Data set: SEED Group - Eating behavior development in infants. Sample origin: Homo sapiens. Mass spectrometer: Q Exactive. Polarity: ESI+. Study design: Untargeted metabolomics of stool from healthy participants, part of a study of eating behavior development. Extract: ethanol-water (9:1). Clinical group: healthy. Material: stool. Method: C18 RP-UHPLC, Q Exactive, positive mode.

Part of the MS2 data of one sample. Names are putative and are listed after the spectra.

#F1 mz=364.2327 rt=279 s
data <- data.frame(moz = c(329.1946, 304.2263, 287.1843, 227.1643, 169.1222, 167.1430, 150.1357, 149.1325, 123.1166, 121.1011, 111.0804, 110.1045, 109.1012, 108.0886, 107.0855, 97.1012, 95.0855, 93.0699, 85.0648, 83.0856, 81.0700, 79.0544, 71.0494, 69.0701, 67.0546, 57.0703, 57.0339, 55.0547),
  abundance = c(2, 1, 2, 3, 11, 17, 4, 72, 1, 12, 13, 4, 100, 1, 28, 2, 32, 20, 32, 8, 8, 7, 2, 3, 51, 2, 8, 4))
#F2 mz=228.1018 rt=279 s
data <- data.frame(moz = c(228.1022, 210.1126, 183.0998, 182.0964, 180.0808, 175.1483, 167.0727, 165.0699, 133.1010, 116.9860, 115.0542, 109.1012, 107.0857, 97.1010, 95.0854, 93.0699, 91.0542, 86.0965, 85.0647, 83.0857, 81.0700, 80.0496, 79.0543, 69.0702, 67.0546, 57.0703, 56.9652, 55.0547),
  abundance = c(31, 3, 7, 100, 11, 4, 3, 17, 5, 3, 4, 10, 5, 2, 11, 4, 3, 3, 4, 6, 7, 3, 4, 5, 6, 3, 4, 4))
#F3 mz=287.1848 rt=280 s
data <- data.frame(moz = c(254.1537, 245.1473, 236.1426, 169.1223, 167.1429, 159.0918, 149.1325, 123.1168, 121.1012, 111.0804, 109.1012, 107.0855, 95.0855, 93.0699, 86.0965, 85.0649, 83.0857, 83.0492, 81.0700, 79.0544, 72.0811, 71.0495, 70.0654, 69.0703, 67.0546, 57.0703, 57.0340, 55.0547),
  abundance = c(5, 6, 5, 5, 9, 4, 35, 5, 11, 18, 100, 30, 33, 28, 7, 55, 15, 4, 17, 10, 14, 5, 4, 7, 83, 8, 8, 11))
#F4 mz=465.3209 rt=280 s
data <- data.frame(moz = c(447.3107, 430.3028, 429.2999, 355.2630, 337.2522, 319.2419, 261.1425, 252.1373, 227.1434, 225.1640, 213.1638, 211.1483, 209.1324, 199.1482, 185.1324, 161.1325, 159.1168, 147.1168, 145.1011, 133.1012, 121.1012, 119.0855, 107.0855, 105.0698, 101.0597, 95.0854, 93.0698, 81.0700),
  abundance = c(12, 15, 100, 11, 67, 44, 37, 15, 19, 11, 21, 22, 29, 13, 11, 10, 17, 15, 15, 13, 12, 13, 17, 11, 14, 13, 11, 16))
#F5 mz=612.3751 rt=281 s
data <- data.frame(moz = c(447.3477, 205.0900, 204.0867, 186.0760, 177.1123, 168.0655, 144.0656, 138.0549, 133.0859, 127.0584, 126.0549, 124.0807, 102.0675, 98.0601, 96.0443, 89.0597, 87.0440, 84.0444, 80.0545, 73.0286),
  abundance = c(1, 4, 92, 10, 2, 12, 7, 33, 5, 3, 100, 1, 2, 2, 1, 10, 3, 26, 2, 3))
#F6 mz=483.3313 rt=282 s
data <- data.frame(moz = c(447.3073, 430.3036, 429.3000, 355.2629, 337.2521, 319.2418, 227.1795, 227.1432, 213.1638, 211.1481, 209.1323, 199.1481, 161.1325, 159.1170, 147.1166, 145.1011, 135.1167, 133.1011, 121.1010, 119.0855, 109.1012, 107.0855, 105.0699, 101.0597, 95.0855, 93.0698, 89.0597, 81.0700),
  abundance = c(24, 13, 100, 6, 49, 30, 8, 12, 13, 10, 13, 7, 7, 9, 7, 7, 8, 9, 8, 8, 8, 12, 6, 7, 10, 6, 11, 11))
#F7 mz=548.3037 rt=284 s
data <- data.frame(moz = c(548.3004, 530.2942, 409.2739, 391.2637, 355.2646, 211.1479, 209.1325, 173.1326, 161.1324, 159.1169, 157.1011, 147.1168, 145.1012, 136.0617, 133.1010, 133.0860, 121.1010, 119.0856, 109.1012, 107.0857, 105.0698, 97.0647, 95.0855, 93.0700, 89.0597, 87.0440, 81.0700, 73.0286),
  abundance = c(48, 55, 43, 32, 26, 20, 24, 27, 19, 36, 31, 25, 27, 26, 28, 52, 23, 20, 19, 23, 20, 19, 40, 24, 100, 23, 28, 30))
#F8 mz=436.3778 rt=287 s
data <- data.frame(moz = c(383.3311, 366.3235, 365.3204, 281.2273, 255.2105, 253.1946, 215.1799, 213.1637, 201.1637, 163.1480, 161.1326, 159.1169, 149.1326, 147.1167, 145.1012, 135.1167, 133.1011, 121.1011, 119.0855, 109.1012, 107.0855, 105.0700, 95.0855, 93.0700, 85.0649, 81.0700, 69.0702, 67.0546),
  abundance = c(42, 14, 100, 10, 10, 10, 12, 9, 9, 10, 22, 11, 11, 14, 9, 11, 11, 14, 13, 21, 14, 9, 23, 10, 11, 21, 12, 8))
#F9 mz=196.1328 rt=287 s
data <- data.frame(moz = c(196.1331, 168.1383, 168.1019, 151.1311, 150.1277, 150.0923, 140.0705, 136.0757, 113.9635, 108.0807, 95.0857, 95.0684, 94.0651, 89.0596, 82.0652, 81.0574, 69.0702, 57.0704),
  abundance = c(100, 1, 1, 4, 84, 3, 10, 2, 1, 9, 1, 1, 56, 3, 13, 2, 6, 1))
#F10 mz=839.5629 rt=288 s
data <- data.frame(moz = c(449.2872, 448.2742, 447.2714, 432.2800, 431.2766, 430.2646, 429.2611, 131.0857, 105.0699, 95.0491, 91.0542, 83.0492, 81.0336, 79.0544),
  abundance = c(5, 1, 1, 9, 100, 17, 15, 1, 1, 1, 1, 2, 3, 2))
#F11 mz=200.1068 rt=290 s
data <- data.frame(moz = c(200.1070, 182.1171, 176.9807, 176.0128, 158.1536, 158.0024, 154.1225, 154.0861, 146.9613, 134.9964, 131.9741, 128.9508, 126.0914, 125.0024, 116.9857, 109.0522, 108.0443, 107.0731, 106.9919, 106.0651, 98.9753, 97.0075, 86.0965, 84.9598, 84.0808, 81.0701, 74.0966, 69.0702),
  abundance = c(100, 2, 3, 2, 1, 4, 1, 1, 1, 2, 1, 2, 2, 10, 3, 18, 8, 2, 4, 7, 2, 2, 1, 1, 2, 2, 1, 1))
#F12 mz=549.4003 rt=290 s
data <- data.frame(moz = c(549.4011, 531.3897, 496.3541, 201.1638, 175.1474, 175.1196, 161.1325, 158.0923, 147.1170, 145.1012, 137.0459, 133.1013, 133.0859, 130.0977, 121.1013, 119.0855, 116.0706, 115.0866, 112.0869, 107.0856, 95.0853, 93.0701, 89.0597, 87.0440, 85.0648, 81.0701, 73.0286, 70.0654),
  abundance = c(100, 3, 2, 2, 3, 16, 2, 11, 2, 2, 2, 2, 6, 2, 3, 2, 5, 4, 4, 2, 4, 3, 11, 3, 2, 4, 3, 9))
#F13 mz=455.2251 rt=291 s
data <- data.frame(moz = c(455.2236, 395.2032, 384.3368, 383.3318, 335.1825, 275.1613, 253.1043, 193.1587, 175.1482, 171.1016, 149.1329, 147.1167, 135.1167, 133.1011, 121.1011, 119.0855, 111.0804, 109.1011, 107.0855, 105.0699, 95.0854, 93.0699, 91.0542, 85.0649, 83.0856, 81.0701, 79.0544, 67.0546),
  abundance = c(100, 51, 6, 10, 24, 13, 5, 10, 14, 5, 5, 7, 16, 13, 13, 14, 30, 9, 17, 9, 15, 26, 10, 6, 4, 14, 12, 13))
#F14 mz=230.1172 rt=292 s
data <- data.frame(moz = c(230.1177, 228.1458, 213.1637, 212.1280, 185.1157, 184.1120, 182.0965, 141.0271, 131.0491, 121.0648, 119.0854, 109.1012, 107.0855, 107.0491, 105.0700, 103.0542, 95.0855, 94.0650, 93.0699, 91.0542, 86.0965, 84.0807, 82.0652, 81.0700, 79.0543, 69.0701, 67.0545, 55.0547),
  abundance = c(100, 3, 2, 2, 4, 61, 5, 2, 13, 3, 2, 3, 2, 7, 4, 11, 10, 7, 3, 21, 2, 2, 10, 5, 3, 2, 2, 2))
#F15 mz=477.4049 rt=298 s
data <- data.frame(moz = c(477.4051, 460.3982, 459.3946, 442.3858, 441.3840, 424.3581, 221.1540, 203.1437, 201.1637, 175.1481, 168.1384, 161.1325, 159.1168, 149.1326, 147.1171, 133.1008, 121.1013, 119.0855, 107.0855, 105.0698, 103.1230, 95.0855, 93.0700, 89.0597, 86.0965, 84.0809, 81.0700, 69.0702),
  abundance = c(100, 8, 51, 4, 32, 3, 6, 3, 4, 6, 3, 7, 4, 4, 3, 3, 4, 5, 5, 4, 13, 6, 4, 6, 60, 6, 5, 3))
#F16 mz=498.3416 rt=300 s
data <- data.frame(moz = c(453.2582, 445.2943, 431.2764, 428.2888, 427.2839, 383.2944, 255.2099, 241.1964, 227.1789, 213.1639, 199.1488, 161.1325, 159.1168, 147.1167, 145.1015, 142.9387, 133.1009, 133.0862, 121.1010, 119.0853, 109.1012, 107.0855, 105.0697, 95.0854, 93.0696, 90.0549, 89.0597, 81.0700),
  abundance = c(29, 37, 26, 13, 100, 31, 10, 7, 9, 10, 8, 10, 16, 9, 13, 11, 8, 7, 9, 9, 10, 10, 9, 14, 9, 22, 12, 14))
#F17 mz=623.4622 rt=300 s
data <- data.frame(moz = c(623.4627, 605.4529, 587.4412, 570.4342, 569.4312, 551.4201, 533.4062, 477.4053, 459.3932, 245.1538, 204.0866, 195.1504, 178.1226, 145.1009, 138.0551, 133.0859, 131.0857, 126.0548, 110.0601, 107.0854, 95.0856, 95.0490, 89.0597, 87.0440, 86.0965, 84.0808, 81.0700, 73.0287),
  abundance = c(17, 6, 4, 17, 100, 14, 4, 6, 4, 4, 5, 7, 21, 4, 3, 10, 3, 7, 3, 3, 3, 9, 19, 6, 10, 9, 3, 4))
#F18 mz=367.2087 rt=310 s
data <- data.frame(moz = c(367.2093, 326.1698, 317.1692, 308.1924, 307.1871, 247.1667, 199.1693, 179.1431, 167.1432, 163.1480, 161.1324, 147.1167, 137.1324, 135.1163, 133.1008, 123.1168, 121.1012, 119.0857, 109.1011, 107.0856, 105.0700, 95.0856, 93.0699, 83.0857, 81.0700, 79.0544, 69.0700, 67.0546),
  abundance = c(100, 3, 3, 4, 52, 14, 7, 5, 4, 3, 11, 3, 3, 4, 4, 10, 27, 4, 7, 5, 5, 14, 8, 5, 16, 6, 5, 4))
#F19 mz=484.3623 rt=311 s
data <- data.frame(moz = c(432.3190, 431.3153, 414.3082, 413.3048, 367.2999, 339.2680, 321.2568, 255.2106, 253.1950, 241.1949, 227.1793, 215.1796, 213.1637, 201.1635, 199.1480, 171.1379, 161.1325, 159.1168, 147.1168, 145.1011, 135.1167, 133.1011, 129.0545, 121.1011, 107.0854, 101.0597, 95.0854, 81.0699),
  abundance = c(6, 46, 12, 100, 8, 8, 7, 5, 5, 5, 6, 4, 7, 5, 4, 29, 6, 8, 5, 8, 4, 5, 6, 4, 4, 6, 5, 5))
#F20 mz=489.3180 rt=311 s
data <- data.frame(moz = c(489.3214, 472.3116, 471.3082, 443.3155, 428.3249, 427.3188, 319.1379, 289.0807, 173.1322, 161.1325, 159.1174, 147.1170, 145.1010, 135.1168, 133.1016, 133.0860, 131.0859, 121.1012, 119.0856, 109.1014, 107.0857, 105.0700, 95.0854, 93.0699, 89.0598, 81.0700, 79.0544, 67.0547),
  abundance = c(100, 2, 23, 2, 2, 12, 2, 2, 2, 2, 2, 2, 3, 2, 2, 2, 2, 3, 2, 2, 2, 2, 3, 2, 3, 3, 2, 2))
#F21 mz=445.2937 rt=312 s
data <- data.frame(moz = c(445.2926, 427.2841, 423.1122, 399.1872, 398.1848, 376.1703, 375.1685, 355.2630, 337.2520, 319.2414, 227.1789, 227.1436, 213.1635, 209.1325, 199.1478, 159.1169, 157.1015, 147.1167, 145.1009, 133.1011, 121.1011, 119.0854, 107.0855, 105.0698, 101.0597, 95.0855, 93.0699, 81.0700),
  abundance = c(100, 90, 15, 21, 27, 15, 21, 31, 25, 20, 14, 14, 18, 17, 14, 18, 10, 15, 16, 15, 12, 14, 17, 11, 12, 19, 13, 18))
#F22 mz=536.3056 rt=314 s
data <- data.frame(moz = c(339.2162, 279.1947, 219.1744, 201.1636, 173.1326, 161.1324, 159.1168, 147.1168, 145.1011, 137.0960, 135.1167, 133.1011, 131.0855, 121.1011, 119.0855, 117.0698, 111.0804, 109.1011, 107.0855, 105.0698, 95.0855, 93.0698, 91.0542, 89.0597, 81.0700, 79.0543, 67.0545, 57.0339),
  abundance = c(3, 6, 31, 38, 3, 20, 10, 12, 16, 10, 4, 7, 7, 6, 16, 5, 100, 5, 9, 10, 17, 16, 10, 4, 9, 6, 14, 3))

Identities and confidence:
F1 (364.2327): Ion C17H34NO7+, likely [M+NH4]+ of C17H30O7; structure open. (p = 0.99).
Peak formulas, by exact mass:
m/z 55.0547 C4H7+
m/z 57.0339 C3H5O+
m/z 67.0546 C5H7+
m/z 79.0544 C6H7+
m/z 81.0700 C6H9+
m/z 83.0856 C6H11+
m/z 85.0648 C5H9O+
m/z 93.0699 C7H9+
m/z 95.0855 C7H11+
m/z 107.0855 C8H11+
m/z 109.1012 C8H13+
m/z 111.0804 C7H11O+
m/z 121.1011 C9H13+
m/z 149.1325 C11H17+
m/z 167.1430 C11H19O+
m/z 169.1222 C10H17O2+
F2 (228.1018): Ion C14H14NO2+, likely [M+H]+ of C14H13NO2; structure open.
Peak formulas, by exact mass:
m/z 67.0546 C5H7+
m/z 69.0702 C5H9+
m/z 81.0700 C6H9+
m/z 85.0647 C5H9O+
m/z 107.0857 C8H11+
m/z 115.0542 C9H7+
m/z 165.0699 C13H9+ loss of CH5NO2
m/z 180.0808 C13H10N+ loss of CH4O2
m/z 182.0964 C13H12N+ loss of CH2O2
m/z 228.1022 precursor
F3 (287.1848): Ion C15H27O5+, likely [M+H]+ of C15H26O5; structure open. (p = 0.74).
Peak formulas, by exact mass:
m/z 55.0547 C4H7+
m/z 57.0340 C3H5O+
m/z 57.0703 C4H9+
m/z 67.0546 C5H7+
m/z 69.0703 C5H9+
m/z 71.0495 C4H7O+
m/z 79.0544 C6H7+
m/z 81.0700 C6H9+
m/z 83.0492 C5H7O+
m/z 83.0857 C6H11+
m/z 85.0649 C5H9O+
m/z 93.0699 C7H9+
m/z 95.0855 C7H11+
m/z 107.0855 C8H11+
m/z 109.1012 C8H13+
m/z 111.0804 C7H11O+
m/z 121.1012 C9H13+
m/z 123.1168 C9H15+
m/z 149.1325 C11H17+
m/z 167.1429 C11H19O+
m/z 169.1223 C10H17O2+
F4 (465.3209): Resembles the [M+H]+ spectrum of a known compound (CC(CCC(=O)OCCCO)C1CCC2C3C(=O)CC4CC(O)CCC4(C)C3CCC12C, m/z 449.3262); the precursor differs by +O. Ion C27H45O6+, neutral C27H44O6. The scaffold is a hypothesis.
Peak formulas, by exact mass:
m/z 81.0700 C6H9+
m/z 93.0698 C7H9+
m/z 95.0854 C7H11+
m/z 105.0698 C8H9+
m/z 107.0855 C8H11+
m/z 119.0855 C9H11+
m/z 121.1012 C9H13+
m/z 145.1011 C11H13+
m/z 147.1168 C11H15+
m/z 159.1168 C12H15+
m/z 161.1325 C12H17+
m/z 185.1324 C14H17+
m/z 199.1482 C15H19+
m/z 209.1324 C16H17+
m/z 211.1483 C16H19+
m/z 213.1638 C16H21+
m/z 225.1640 C17H21+
m/z 227.1434 C16H19O+
m/z 319.2419 C24H31+
m/z 337.2522 C24H33O+
m/z 355.2630 C24H35O2+
m/z 429.2999 C27H41O4+ loss of 2 H2O
m/z 447.3107 C27H43O5+ loss of H2O
F5 (612.3751): The ion is C32H54NO10+. Likely class: Steroids and steroid derivatives. (p = 0.99).
Peak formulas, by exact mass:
m/z 84.0444 C4H6NO+
m/z 89.0597 C4H9O2+
m/z 126.0549 C6H8NO2+
m/z 138.0549 C7H8NO2+
m/z 144.0656 C6H10NO3+
m/z 168.0655 C8H10NO3+
m/z 186.0760 C8H12NO4+
m/z 204.0867 C8H14NO5+
F6 (483.3313): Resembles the [M+H]+ spectrum of a known compound (CCC(O)COC(=O)CCC(C)C1CCC2C3C(O)CC4CC(O)CCC4(C)C3CC(O)C12C, m/z 481.3524); the precursor differs by +O -CH2. That gives C27H46O7 ([M+H]+). The formula is firmer than the structure.
Peak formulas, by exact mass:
m/z 93.0698 C7H9+
m/z 95.0855 C7H11+
m/z 101.0597 C5H9O2+
m/z 105.0699 C8H9+
m/z 107.0855 C8H11+
m/z 109.1012 C8H13+
m/z 119.0855 C9H11+
m/z 121.1010 C9H13+
m/z 135.1167 C10H15+
m/z 145.1011 C11H13+
m/z 147.1166 C11H15+
m/z 159.1170 C12H15+
m/z 161.1325 C12H17+
m/z 199.1481 C15H19+
m/z 209.1323 C16H17+
m/z 211.1481 C16H19+
m/z 213.1638 C16H21+
m/z 227.1432 C16H19O+
m/z 227.1795 C17H23+
m/z 319.2418 C24H31+
m/z 337.2521 C24H33O+
m/z 355.2629 C24H35O2+
m/z 429.3000 C27H41O4+ loss of 3 H2O
F7 (548.3037): The ion is C30H46NO6S+.
Peak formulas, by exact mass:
m/z 73.0286 C3H5O2+
m/z 81.0700 C6H9+
m/z 87.0440 C4H7O2+
m/z 93.0700 C7H9+
m/z 95.0855 C7H11+
m/z 97.0647 C6H9O+
m/z 105.0698 C8H9+
m/z 107.0857 C8H11+
m/z 109.1012 C8H13+
m/z 119.0856 C9H11+
m/z 121.1010 C9H13+
m/z 145.1012 C11H13+
m/z 147.1168 C11H15+
m/z 157.1011 C12H13+
m/z 159.1169 C12H15+
m/z 161.1324 C12H17+
m/z 173.1326 C13H17+
m/z 209.1325 C16H17+
m/z 211.1479 C16H19+
m/z 355.2646 C24H35O2+
m/z 391.2637 C27H35O2+
m/z 409.2739 C27H37O3+
m/z 530.2942 C30H44NO5S+ loss of H2O
m/z 548.3004 precursor
F8 (436.3778): The ion is C27H50NO3+. Likely class: Steroids and steroid derivatives.
Peak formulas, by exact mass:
m/z 67.0546 C5H7+
m/z 69.0702 C5H9+
m/z 81.0700 C6H9+
m/z 85.0649 C5H9O+
m/z 93.0700 C7H9+
m/z 95.0855 C7H11+
m/z 105.0700 C8H9+
m/z 107.0855 C8H11+
m/z 109.1012 C8H13+
m/z 119.0855 C9H11+
m/z 121.1011 C9H13+
m/z 135.1167 C10H15+
m/z 145.1012 C11H13+
m/z 147.1167 C11H15+
m/z 149.1326 C11H17+
m/z 159.1169 C12H15+
m/z 161.1326 C12H17+
m/z 163.1480 C12H19+
m/z 201.1637 C15H21+
m/z 213.1637 C16H21+
m/z 215.1799 C16H23+
m/z 365.3204 C27H41+ loss of H9NO3
m/z 383.3311 C27H43O+ loss of 2 H2O + NH3
Candidates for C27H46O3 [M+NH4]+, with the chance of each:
0.16 CC(C)=CCCC(C)C1CCC2C3C(O)CC4CC(O)CCC4(C)C3CC(O)C12C
0.84 something else
F9 (196.1328): The ion is C11H18NO2+. (p = 0.99).
Peak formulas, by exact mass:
m/z 69.0702 C5H9+
m/z 82.0652 C5H8N+
m/z 94.0651 C6H8N+
m/z 108.0807 C7H10N+ loss of C4H8O2
m/z 140.0705 C7H10NO2+ loss of C4H8
m/z 150.1277 C10H16N+ loss of CH2O2
m/z 196.1331 precursor
F10 (839.5629): The ion is C48H80NaO10+. Likely class: Steroids and steroid derivatives.
Peak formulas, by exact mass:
m/z 429.2611 C24H38NaO5+
m/z 431.2766 C24H40NaO5+
m/z 449.2872 C24H42NaO6+
F11 (200.1068): Ion C13H14NO+, likely [M+H]+ of C13H13NO; structure open. Likely class: Benzene and substituted derivatives. (p = 1.00).
Peak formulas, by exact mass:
m/z 69.0702 C5H9+
m/z 81.0701 C6H9+
m/z 84.0808 C5H10N+
m/z 106.0651 C7H8N+ loss of C6H6O
m/z 107.0731 C7H9N+•
m/z 108.0443 C6H6NO+ loss of C7H8
m/z 109.0522 C6H7NO+•
m/z 200.1070 precursor
F12 (549.4003): Arg-UDCA, CC(CCC(=O)NC(CCCNC(=N)N)C(=O)O)C1CCC2C3C(O)CC4CC(O)CCC4(C)C3CCC12C or a close isomer (C30H52N4O5, [M+H]+). Likely class: Steroids and steroid derivatives. (p = 0.92).
Peak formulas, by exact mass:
m/z 70.0654 C4H8N+
m/z 73.0286 C3H5O2+
m/z 81.0701 C6H9+
m/z 85.0648 C5H9O+
m/z 87.0440 C4H7O2+
m/z 93.0701 C7H9+
m/z 95.0853 C7H11+
m/z 107.0856 C8H11+
m/z 112.0869 C5H10N3+
m/z 115.0866 C5H11N2O+
m/z 116.0706 C5H10NO2+
m/z 119.0855 C9H11+
m/z 121.1013 C9H13+
m/z 130.0977 C5H12N3O+
m/z 137.0459 C5H5N4O+
m/z 145.1012 C11H13+
m/z 147.1170 C11H15+
m/z 158.0923 C6H12N3O2+
m/z 161.1325 C12H17+
m/z 175.1196 C6H15N4O2+
m/z 175.1474 C13H19+
m/z 201.1638 C15H21+
m/z 496.3541 C30H46N3O3+ loss of 2 H2O + NH3
m/z 531.3897 C30H51N4O4+ loss of H2O
m/z 549.4011 precursor
F13 (455.2251): Ion C21H36NaO9+, likely [M+Na]+ of C21H36O9; structure open. Likely class: Carboxylic acids and derivatives. (p = 0.97).
Peak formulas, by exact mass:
m/z 67.0546 C5H7+
m/z 79.0544 C6H7+
m/z 81.0701 C6H9+
m/z 83.0856 C6H11+
m/z 85.0649 C5H9O+
m/z 91.0542 C7H7+
m/z 93.0699 C7H9+
m/z 95.0854 C7H11+
m/z 105.0699 C8H9+
m/z 107.0855 C8H11+
m/z 109.1011 C8H13+
m/z 111.0804 C7H11O+
m/z 119.0855 C9H11+
m/z 121.1011 C9H13+
m/z 135.1167 C10H15+
m/z 147.1167 C11H15+
m/z 149.1329 C11H17+
m/z 171.1016 C9H15O3+
m/z 175.1482 C13H19+
m/z 193.1587 C13H21O+
m/z 253.1043 C11H18NaO5+
m/z 275.1613 C15H24NaO3+
m/z 335.1825 C17H28NaO5+
m/z 395.2032 C19H32NaO7+ loss of C2H4O2
m/z 455.2236 precursor
F14 (230.1172): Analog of 3-phenyl-2-pyrrolylpropanoic acid (O=C(O)C(Cc1ccccc1)n1cccc1); mass difference +14.0157, +CH2. Likely C14H15NO2, observed as [M+H]+. Reads as one more CH2 (methylated form or homolog). The formula is firmer than the structure.
Peak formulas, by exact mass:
m/z 79.0543 C6H7+
m/z 82.0652 C5H8N+
m/z 91.0542 C7H7+
m/z 93.0699 C7H9+
m/z 94.0650 C6H8N+
m/z 103.0542 C8H7+
m/z 105.0700 C8H9+
m/z 107.0491 C7H7O+
m/z 107.0855 C8H11+
m/z 119.0854 C9H11+
m/z 121.0648 C8H9O+
m/z 131.0491 C9H7O+ loss of C5H9NO
m/z 182.0965 C13H12N+ loss of CH4O2
m/z 184.1120 C13H14N+ loss of CH2O2
m/z 230.1177 precursor
F15 (477.4049): Ion C29H53N2O3+, likely [M+H]+ of C29H52N2O3; structure open. Likely class: Steroids and steroid derivatives.
Peak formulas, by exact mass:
m/z 69.0702 C5H9+
m/z 81.0700 C6H9+
m/z 84.0809 C5H10N+
m/z 86.0965 C5H12N+
m/z 93.0700 C7H9+
m/z 95.0855 C7H11+
m/z 103.1230 C5H15N2+
m/z 105.0698 C8H9+
m/z 107.0855 C8H11+
m/z 119.0855 C9H11+
m/z 121.1013 C9H13+
m/z 147.1171 C11H15+
m/z 149.1326 C11H17+
m/z 159.1168 C12H15+
m/z 161.1325 C12H17+
m/z 168.1384 C10H18NO+
m/z 175.1481 C13H19+
m/z 201.1637 C15H21+
m/z 203.1437 C14H19O+
m/z 221.1540 C14H21O2+
m/z 424.3581 C29H46NO+ loss of 2 H2O + NH3
m/z 441.3840 C29H49N2O+ loss of 2 H2O
m/z 459.3946 C29H51N2O2+ loss of H2O
m/z 477.4051 precursor
Candidates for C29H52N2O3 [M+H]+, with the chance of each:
0.19 CC(CCC(=O)NCCCCCN)C1CCC2C3CC(O)C4CC(O)CCC4(C)C3CCC12C (in silico)
0.81 something else
F16 (498.3416): The ion is C27H48NO7+. Likely class: Steroids and steroid derivatives. (p = 0.98).
Peak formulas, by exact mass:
m/z 81.0700 C6H9+
m/z 93.0696 C7H9+
m/z 95.0854 C7H11+
m/z 105.0697 C8H9+
m/z 107.0855 C8H11+
m/z 109.1012 C8H13+
m/z 119.0853 C9H11+
m/z 121.1010 C9H13+
m/z 145.1015 C11H13+
m/z 147.1167 C11H15+
m/z 159.1168 C12H15+
m/z 161.1325 C12H17+
m/z 199.1488 C15H19+
m/z 213.1639 C16H21+
m/z 227.1789 C17H23+
m/z 255.2099 C19H27+
m/z 383.2944 C26H39O2+
m/z 427.2839 C27H39O4+ loss of H9NO3
m/z 445.2943 C27H41O5+ loss of 2 H2O + NH3
F17 (623.4622): C35H63N2O7+ fits the precursor and fragments; [M+H]+ of C35H62N2O7. Structure not assigned.
Peak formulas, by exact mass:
m/z 84.0808 C5H10N+
m/z 86.0965 C5H12N+
m/z 87.0440 C4H7O2+
m/z 95.0490 C6H7O+
m/z 126.0548 C6H8NO2+
m/z 178.1226 C11H16NO+
m/z 204.0866 C8H14NO5+
m/z 245.1538 C16H21O2+
m/z 459.3932 C29H51N2O2+
m/z 477.4053 C29H53N2O3+
m/z 551.4201 C35H55N2O3+ loss of H8O4
m/z 569.4312 C35H57N2O4+ loss of 3 H2O
m/z 587.4412 C35H59N2O5+ loss of 2 H2O
m/z 605.4529 C35H61N2O6+ loss of H2O
m/z 623.4627 precursor
F18 (367.2087): Ion C18H32NaO6+, likely [M+Na]+ of C18H32O6; structure open. (p = 0.98).
Peak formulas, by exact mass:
m/z 67.0546 C5H7+
m/z 69.0700 C5H9+
m/z 79.0544 C6H7+
m/z 81.0700 C6H9+
m/z 83.0857 C6H11+
m/z 93.0699 C7H9+
m/z 95.0856 C7H11+
m/z 105.0700 C8H9+
m/z 107.0856 C8H11+
m/z 109.1011 C8H13+
m/z 119.0857 C9H11+
m/z 121.1012 C9H13+
m/z 123.1168 C9H15+
m/z 135.1163 C10H15+
m/z 137.1324 C10H17+
m/z 147.1167 C11H15+
m/z 161.1324 C12H17+
m/z 163.1480 C12H19+
m/z 167.1432 C11H19O+
m/z 179.1431 C12H19O+
m/z 199.1693 C12H23O2+
m/z 247.1667 C14H24NaO2+
m/z 307.1871 C16H28NaO4+ loss of C2H4O2
m/z 367.2093 precursor
F19 (484.3623): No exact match. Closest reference: trihydroxycholestanoic acid, CC(CCCC(C)C1CCC2C3C(O)CC4CC(O)CCC4(C)C3CC(O)C12C)C(=O)O ([M+NH4]+ 468.3684), shifted by +15.9949 (+O). Formula C27H46O6, [M+NH4]+. Suggests an extra oxygen (hydroxylated or oxidized form). The scaffold is a hypothesis.
Peak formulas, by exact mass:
m/z 81.0699 C6H9+
m/z 95.0854 C7H11+
m/z 107.0854 C8H11+
m/z 121.1011 C9H13+
m/z 135.1167 C10H15+
m/z 145.1011 C11H13+
m/z 147.1168 C11H15+
m/z 159.1168 C12H15+
m/z 161.1325 C12H17+
m/z 199.1480 C15H19+
m/z 201.1635 C15H21+
m/z 213.1637 C16H21+
m/z 215.1796 C16H23+
m/z 227.1793 C17H23+
m/z 241.1949 C18H25+
m/z 253.1950 C19H25+
m/z 255.2106 C19H27+
m/z 413.3048 C27H41O3+ loss of H9NO3
m/z 431.3153 C27H43O4+ loss of 2 H2O + NH3
F20 (489.3180): Ion C27H46NaO6+, likely [M+Na]+ of C27H46O6; structure open. (p = 0.96).
Peak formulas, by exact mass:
m/z 67.0547 C5H7+
m/z 79.0544 C6H7+
m/z 81.0700 C6H9+
m/z 93.0699 C7H9+
m/z 95.0854 C7H11+
m/z 105.0700 C8H9+
m/z 107.0857 C8H11+
m/z 109.1014 C8H13+
m/z 119.0856 C9H11+
m/z 121.1012 C9H13+
m/z 131.0859 C10H11+
m/z 135.1168 C10H15+
m/z 145.1010 C11H13+
m/z 147.1170 C11H15+
m/z 159.1174 C12H15+
m/z 161.1325 C12H17+
m/z 173.1322 C13H17+
m/z 427.3188 C26H44NaO3+ loss of CH2O3
m/z 471.3082 C27H44NaO5+ loss of H2O
m/z 489.3214 precursor
F21 (445.2937): Ion C27H41O5+, likely [M+H-2H2O]+ of C27H44O7; structure open. Likely class: Steroids and steroid derivatives. (p = 0.71).
Peak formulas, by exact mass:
m/z 81.0700 C6H9+
m/z 93.0699 C7H9+
m/z 95.0855 C7H11+
m/z 101.0597 C5H9O2+
m/z 105.0698 C8H9+
m/z 107.0855 C8H11+
m/z 119.0854 C9H11+
m/z 121.1011 C9H13+
m/z 145.1009 C11H13+
m/z 147.1167 C11H15+
m/z 157.1015 C12H13+
m/z 159.1169 C12H15+
m/z 199.1478 C15H19+
m/z 209.1325 C16H17+
m/z 213.1635 C16H21+
m/z 227.1436 C16H19O+
m/z 227.1789 C17H23+
m/z 319.2414 C24H31+
m/z 337.2520 C24H33O+
m/z 355.2630 C24H35O2+ loss of C3H6O3
m/z 427.2841 C27H39O4+ loss of H2O
m/z 445.2926 precursor
Candidates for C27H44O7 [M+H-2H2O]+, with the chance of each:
0.07 CC(OC(=O)CCC(C)C1CCC2C3C(O)CC4CC(O)CCC4(C)C3CC(O)C12C)C(=O)O (in silico)
0.04 COC(=O)COC(=O)CCC(C)C1CCC2C3C(O)CC4CC(O)CCC4(C)C3CC(O)C12C
0.04 CCOC(=O)OC(=O)CCC(C)C1CCC2C3C(O)CC4CC(O)CCC4(C)C3CC(O)C12C
0.85 something else
F22 (536.3056): Ion C25H46NO11+, likely [M+NH4]+ of C25H42O11; structure open.
Peak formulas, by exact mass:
m/z 67.0545 C5H7+
m/z 79.0543 C6H7+
m/z 81.0700 C6H9+
m/z 91.0542 C7H7+
m/z 93.0698 C7H9+
m/z 95.0855 C7H11+
m/z 105.0698 C8H9+
m/z 107.0855 C8H11+
m/z 109.1011 C8H13+
m/z 111.0804 C7H11O+
m/z 117.0698 C9H9+
m/z 119.0855 C9H11+
m/z 121.1011 C9H13+
m/z 131.0855 C10H11+
m/z 135.1167 C10H15+
m/z 137.0960 C9H13O+
m/z 145.1011 C11H13+
m/z 147.1168 C11H15+
m/z 159.1168 C12H15+
m/z 161.1324 C12H17+
m/z 201.1636 C15H21+
m/z 219.1744 C15H23O+
m/z 279.1947 C17H27O3+
